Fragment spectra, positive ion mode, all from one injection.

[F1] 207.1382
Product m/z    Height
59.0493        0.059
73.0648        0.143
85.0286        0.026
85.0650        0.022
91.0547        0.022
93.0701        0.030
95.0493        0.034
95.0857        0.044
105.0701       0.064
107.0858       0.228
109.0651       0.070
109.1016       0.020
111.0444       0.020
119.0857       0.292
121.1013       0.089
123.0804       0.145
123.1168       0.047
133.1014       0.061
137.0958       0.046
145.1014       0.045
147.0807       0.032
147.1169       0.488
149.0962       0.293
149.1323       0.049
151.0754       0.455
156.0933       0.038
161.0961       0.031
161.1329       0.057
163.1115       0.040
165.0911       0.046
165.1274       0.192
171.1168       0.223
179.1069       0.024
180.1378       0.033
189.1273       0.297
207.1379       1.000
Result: Likely formula C13H18O2 ([M+H]+, ion C13H19O2+). Elutes at 449 s.
Annotated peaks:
  59.0493 = C3H7O+
  73.0648 = C4H9O+
  85.0286 = C4H5O2+
  85.0650 = C5H9O+
  91.0547 = C7H7+
  93.0701 = C7H9+
  95.0493 = C6H7O+
  95.0857 = C7H11+
  105.0701 = C8H9+
  107.0858 = C8H11+
  109.0651 = C7H9O+
  109.1016 = C8H13+
  111.0444 = C6H7O2+
  119.0857 = C9H11+
  123.1168 = C9H15+
  133.1014 = C10H13+
  145.1014 = C11H13+
  147.0807 = C10H11O+
  147.1169 = C11H15+
  149.0962 = C10H13O+
  149.1323 = C11H17+
  151.0754 = C9H11O2+
  161.0961 = C11H13O+
  161.1329 = C12H17+
  163.1115 = C11H15O+
  165.0911 = C10H13O2+
  165.1274 = C11H17O+
  171.1168 = C13H15+
  179.1069 = C11H15O2+
  189.1273 = C13H17O+
  207.1379 = C13H19O2+ (precursor)

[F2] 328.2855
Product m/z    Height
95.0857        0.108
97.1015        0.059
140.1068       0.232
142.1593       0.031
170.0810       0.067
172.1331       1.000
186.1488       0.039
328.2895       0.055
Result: The ion is C19H38NO3+. Elutes at 450 s.
Annotated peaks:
  95.0857 = C7H11+
  97.1015 = C7H13+
  140.1068 = C8H14NO+
  172.1331 = C9H18NO2+

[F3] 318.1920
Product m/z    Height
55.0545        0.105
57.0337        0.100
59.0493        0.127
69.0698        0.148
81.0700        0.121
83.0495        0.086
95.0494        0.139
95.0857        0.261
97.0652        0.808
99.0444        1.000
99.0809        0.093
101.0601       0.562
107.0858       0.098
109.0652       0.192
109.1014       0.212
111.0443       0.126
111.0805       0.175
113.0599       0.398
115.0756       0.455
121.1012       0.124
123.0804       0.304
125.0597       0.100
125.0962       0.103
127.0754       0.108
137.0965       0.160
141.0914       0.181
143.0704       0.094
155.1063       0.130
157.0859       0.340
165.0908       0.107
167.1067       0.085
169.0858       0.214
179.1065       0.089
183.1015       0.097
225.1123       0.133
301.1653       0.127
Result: The ion is C15H28NO6+. Elutes at 453 s.
Annotated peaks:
  55.0545 = C4H7+
  57.0337 = C3H5O+
  59.0493 = C3H7O+
  69.0698 = C5H9+
  81.0700 = C6H9+
  83.0495 = C5H7O+
  95.0494 = C6H7O+
  95.0857 = C7H11+
  97.0652 = C6H9O+
  99.0444 = C5H7O2+
  99.0809 = C6H11O+
  101.0601 = C5H9O2+
  107.0858 = C8H11+
  109.0652 = C7H9O+
  109.1014 = C8H13+
  111.0443 = C6H7O2+
  111.0805 = C7H11O+
  113.0599 = C6H9O2+
  115.0756 = C6H11O2+
  125.0597 = C7H9O2+
  127.0754 = C7H11O2+
  141.0914 = C8H13O2+
  143.0704 = C7H11O3+
  155.1063 = C9H15O2+
  157.0859 = C8H13O3+
  165.0908 = C10H13O2+
  167.1067 = C10H15O2+
  169.0858 = C9H13O3+
  183.1015 = C10H15O3+
  225.1123 = C12H17O4+
  301.1653 = C15H25O6+

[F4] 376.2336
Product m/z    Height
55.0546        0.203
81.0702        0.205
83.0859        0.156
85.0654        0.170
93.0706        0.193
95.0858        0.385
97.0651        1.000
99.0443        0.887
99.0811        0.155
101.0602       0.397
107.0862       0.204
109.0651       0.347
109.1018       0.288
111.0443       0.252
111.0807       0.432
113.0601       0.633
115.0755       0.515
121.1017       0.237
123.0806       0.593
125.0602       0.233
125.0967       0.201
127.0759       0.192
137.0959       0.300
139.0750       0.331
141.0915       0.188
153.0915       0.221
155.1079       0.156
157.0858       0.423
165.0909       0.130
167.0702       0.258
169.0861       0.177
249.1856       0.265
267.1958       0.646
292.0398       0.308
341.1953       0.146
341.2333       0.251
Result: Likely formula C18H30O7 ([M+NH4]+, ion C18H34NO7+). Elutes at 454 s.
Annotated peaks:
  55.0546 = C4H7+
  81.0702 = C6H9+
  83.0859 = C6H11+
  85.0654 = C5H9O+
  93.0706 = C7H9+
  95.0858 = C7H11+
  97.0651 = C6H9O+
  99.0443 = C5H7O2+
  99.0811 = C6H11O+
  101.0602 = C5H9O2+
  107.0862 = C8H11+
  109.0651 = C7H9O+
  109.1018 = C8H13+
  111.0443 = C6H7O2+
  111.0807 = C7H11O+
  113.0601 = C6H9O2+
  115.0755 = C6H11O2+
  125.0602 = C7H9O2+
  127.0759 = C7H11O2+
  139.0750 = C8H11O2+
  141.0915 = C8H13O2+
  153.0915 = C9H13O2+
  157.0858 = C8H13O3+
  165.0909 = C10H13O2+
  167.0702 = C9H11O3+
  169.0861 = C9H13O3+
  249.1856 = C16H25O2+
  267.1958 = C16H27O3+
  341.1953 = C18H29O6+

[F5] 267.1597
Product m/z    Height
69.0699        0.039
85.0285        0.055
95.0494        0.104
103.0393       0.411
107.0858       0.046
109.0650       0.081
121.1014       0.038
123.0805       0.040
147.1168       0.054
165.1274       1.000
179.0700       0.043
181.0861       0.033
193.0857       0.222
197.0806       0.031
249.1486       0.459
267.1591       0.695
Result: The ion is C15H23O4+. Elutes at 454 s.
Annotated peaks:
  85.0285 = C4H5O2+
  95.0494 = C6H7O+
  103.0393 = C4H7O3+
  107.0858 = C8H11+
  109.0650 = C7H9O+
  147.1168 = C11H15+
  165.1274 = C11H17O+
  179.0700 = C10H11O3+
  193.0857 = C11H13O3+
  249.1486 = C15H21O3+
  267.1591 = C15H23O4+ (precursor)

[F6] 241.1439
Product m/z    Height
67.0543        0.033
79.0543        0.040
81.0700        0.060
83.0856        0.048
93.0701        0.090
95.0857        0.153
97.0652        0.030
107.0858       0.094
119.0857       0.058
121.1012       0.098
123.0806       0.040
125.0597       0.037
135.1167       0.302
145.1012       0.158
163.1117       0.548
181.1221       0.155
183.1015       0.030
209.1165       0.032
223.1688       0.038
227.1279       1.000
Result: Likely formula C13H20O4 ([M+H]+, ion C13H21O4+). Elutes at 454 s.
Annotated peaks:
  81.0700 = C6H9+
  83.0856 = C6H11+
  93.0701 = C7H9+
  95.0857 = C7H11+
  107.0858 = C8H11+
  119.0857 = C9H11+
  135.1167 = C10H15+
  145.1012 = C11H13+
  163.1117 = C11H15O+
  181.1221 = C11H17O2+
  227.1279 = C12H19O4+

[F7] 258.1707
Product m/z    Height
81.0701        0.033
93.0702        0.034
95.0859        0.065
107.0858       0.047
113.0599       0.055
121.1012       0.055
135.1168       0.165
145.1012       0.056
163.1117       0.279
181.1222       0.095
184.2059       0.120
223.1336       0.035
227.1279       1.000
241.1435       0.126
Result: The ion is C13H24NO4+. Elutes at 454 s.
Annotated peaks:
  95.0859 = C7H11+
  107.0858 = C8H11+
  113.0599 = C6H9O2+
  135.1168 = C10H15+
  145.1012 = C11H13+
  163.1117 = C11H15O+
  181.1222 = C11H17O2+
  227.1279 = C12H19O4+
  241.1435 = C13H21O4+

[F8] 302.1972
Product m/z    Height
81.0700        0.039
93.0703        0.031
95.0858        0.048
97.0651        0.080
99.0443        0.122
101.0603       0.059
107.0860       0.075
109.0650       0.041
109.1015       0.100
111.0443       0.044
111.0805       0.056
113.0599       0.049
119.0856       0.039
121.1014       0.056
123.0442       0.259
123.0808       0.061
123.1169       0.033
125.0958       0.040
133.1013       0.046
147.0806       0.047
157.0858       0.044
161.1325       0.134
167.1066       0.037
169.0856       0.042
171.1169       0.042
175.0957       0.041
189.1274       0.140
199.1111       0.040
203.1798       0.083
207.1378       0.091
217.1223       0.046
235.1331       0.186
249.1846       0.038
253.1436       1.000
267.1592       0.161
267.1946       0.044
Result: Likely formula C15H24O5 ([M+NH4]+, ion C15H28NO5+). Elutes at 458 s.
Annotated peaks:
  95.0858 = C7H11+
  97.0651 = C6H9O+
  99.0443 = C5H7O2+
  101.0603 = C5H9O2+
  107.0860 = C8H11+
  109.0650 = C7H9O+
  109.1015 = C8H13+
  111.0443 = C6H7O2+
  111.0805 = C7H11O+
  113.0599 = C6H9O2+
  123.0442 = C7H7O2+
  133.1013 = C10H13+
  147.0806 = C10H11O+
  157.0858 = C8H13O3+
  161.1325 = C12H17+
  169.0856 = C9H13O3+
  171.1169 = C13H15+
  175.0957 = C8H15O4+
  189.1274 = C13H17O+
  207.1378 = C13H19O2+
  217.1223 = C14H17O2+
  235.1331 = C14H19O3+
  253.1436 = C14H21O4+
  267.1592 = C15H23O4+

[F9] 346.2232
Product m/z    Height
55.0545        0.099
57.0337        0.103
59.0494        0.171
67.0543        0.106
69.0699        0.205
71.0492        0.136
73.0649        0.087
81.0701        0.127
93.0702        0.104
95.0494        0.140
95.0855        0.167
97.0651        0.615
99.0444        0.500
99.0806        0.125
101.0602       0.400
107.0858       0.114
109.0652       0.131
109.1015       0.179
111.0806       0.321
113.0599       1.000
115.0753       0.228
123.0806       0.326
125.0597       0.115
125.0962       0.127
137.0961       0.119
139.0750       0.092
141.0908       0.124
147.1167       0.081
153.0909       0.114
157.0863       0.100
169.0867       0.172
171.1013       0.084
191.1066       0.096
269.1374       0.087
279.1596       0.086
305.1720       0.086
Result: The ion is C17H32NO6+. Elutes at 458 s.
Annotated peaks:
  55.0545 = C4H7+
  57.0337 = C3H5O+
  59.0494 = C3H7O+
  67.0543 = C5H7+
  69.0699 = C5H9+
  71.0492 = C4H7O+
  73.0649 = C4H9O+
  81.0701 = C6H9+
  93.0702 = C7H9+
  95.0494 = C6H7O+
  95.0855 = C7H11+
  97.0651 = C6H9O+
  99.0444 = C5H7O2+
  99.0806 = C6H11O+
  101.0602 = C5H9O2+
  107.0858 = C8H11+
  109.0652 = C7H9O+
  109.1015 = C8H13+
  111.0806 = C7H11O+
  113.0599 = C6H9O2+
  115.0753 = C6H11O2+
  125.0597 = C7H9O2+
  139.0750 = C8H11O2+
  141.0908 = C8H13O2+
  147.1167 = C11H15+
  153.0909 = C9H13O2+
  157.0863 = C8H13O3+
  169.0867 = C9H13O3+
  171.1013 = C9H15O3+
  279.1596 = C16H23O4+

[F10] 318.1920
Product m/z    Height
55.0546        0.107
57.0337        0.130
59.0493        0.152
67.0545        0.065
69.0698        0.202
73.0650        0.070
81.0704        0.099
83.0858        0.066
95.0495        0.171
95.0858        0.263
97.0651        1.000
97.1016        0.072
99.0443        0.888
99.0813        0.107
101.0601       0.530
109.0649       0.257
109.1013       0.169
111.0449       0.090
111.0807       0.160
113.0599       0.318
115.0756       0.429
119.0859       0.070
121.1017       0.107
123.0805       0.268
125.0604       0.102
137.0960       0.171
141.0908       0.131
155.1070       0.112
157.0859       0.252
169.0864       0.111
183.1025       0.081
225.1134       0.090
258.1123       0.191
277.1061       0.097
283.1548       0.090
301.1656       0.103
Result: The ion is C15H28NO6+. Elutes at 460 s.
Annotated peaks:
  55.0546 = C4H7+
  57.0337 = C3H5O+
  59.0493 = C3H7O+
  67.0545 = C5H7+
  69.0698 = C5H9+
  73.0650 = C4H9O+
  81.0704 = C6H9+
  83.0858 = C6H11+
  95.0495 = C6H7O+
  95.0858 = C7H11+
  97.0651 = C6H9O+
  97.1016 = C7H13+
  99.0443 = C5H7O2+
  99.0813 = C6H11O+
  101.0601 = C5H9O2+
  109.0649 = C7H9O+
  109.1013 = C8H13+
  111.0449 = C6H7O2+
  111.0807 = C7H11O+
  113.0599 = C6H9O2+
  115.0756 = C6H11O2+
  119.0859 = C9H11+
  125.0604 = C7H9O2+
  141.0908 = C8H13O2+
  155.1070 = C9H15O2+
  157.0859 = C8H13O3+
  169.0864 = C9H13O3+
  183.1025 = C10H15O3+
  283.1548 = C15H23O5+
  301.1656 = C15H25O6+

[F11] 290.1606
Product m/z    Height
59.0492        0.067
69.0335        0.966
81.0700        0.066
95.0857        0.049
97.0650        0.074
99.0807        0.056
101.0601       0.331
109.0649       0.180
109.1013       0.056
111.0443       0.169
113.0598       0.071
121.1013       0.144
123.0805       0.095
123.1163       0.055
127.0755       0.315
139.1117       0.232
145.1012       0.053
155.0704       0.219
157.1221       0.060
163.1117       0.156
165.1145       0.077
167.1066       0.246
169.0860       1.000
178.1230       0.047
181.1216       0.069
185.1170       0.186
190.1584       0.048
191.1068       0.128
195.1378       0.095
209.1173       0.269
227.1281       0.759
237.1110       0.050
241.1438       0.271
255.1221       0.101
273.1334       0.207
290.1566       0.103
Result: Ion formula probably C13H24NO6+. Elutes at 462 s.
Annotated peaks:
  59.0492 = C3H7O+
  69.0335 = C4H5O+
  81.0700 = C6H9+
  95.0857 = C7H11+
  97.0650 = C6H9O+
  99.0807 = C6H11O+
  101.0601 = C5H9O2+
  109.0649 = C7H9O+
  109.1013 = C8H13+
  111.0443 = C6H7O2+
  113.0598 = C6H9O2+
  123.1163 = C9H15+
  127.0755 = C7H11O2+
  139.1117 = C9H15O+
  145.1012 = C11H13+
  155.0704 = C8H11O3+
  157.1221 = C9H17O2+
  163.1117 = C11H15O+
  167.1066 = C10H15O2+
  169.0860 = C9H13O3+
  178.1230 = C11H16NO+
  181.1216 = C11H17O2+
  185.1170 = C10H17O3+
  191.1068 = C12H15O2+
  195.1378 = C12H19O2+
  209.1173 = C12H17O3+
  227.1281 = C12H19O4+
  255.1221 = C13H19O5+
  273.1334 = C13H21O6+
  290.1566 = C13H24NO6+ (precursor)

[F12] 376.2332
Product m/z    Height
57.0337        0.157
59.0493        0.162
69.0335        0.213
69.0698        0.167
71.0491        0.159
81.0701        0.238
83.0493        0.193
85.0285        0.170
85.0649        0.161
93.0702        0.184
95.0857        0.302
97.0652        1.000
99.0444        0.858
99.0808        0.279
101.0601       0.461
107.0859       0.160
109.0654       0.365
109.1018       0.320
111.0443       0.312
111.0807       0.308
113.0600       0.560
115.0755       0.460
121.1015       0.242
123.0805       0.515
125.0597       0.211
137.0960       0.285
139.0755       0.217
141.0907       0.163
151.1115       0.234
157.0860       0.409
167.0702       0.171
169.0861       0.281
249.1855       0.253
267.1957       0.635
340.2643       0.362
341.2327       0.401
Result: Likely formula C18H30O7 ([M+NH4]+, ion C18H34NO7+). Elutes at 464 s.
Annotated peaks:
  57.0337 = C3H5O+
  59.0493 = C3H7O+
  69.0335 = C4H5O+
  69.0698 = C5H9+
  71.0491 = C4H7O+
  81.0701 = C6H9+
  83.0493 = C5H7O+
  85.0285 = C4H5O2+
  85.0649 = C5H9O+
  93.0702 = C7H9+
  95.0857 = C7H11+
  97.0652 = C6H9O+
  99.0444 = C5H7O2+
  99.0808 = C6H11O+
  101.0601 = C5H9O2+
  107.0859 = C8H11+
  109.0654 = C7H9O+
  109.1018 = C8H13+
  111.0443 = C6H7O2+
  111.0807 = C7H11O+
  113.0600 = C6H9O2+
  115.0755 = C6H11O2+
  125.0597 = C7H9O2+
  139.0755 = C8H11O2+
  141.0907 = C8H13O2+
  151.1115 = C10H15O+
  157.0860 = C8H13O3+
  167.0702 = C9H11O3+
  169.0861 = C9H13O3+
  249.1855 = C16H25O2+
  267.1957 = C16H27O3+

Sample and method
Listed for the study as a whole: environmental samples, Synechococcus
Mass spectrometer: Q Exactive
Study design: An interlaboratory ring trial of non-targeted LC-MS/MS for dissolved organic matter. Seawater DOM extract was mixed with different proportions of Synechococcus algal extract and compared with an algae-only sample and a process blank with standards.
This injection: method: positive mode, Q Exactive, MS2 DDA; material: Synechococcus algae extract only
Dataset: DOM LCMS Interlab Ring Trial - Lab 2
Tags: Interlab DOM LCMS ring trial
